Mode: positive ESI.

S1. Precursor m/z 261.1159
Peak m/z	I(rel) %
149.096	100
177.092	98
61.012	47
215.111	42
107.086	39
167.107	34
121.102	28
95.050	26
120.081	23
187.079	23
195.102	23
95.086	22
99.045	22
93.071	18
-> Formula only (level 4): C12H20O4S, [M+H]+. tR 12.6 min.
Assigned peaks: 215.111 = C11H19O2S+; 195.102 = C11H15O3+; 187.079 = C9H15O2S+; 177.092 = C11H13O2+; 167.107 = C10H15O2+; 149.096 = C10H13O+; 121.102 = C9H13+; 107.086 = C8H11+; 99.045 = C5H7O2+; 95.086 = C7H11+; 95.050 = C6H7O+; 93.071 = C7H9+; 61.012 = C2H5S+

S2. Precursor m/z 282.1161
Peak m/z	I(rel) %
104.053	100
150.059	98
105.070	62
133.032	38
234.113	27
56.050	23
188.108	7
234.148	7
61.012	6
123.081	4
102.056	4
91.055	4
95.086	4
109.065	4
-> C14H20NO3S+; most likely C14H19NO3S as [M+H]+. No structure assigned. Likely class: Carboxylic acids and derivatives. tR 12.7 min.
Assigned peaks: 234.113 = C13H16NO3+; 188.108 = C12H14NO+; 150.059 = C5H12NO2S+; 133.032 = C5H9O2S+; 123.081 = C8H11O+; 105.070 = C8H9+; 104.053 = C4H10NS+; 61.012 = C2H5S+; 56.050 = C3H6N+

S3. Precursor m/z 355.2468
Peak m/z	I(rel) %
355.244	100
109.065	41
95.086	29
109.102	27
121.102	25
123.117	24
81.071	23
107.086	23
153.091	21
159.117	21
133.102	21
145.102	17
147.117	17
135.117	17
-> No confident match or formula. tR 12.7 min.

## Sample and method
Organism: Mus musculus
Acquired on: Q-Exactive
Study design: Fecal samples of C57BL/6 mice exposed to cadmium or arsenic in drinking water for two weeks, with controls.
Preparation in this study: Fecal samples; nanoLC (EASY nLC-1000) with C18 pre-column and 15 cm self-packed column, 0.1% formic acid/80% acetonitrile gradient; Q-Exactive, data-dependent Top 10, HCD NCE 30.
Sample: time: 2 weeks exposure; method: nanoLC Q-Exactive positive DDA; material: feces; strain: C57BL/6; medium: drinking water
Data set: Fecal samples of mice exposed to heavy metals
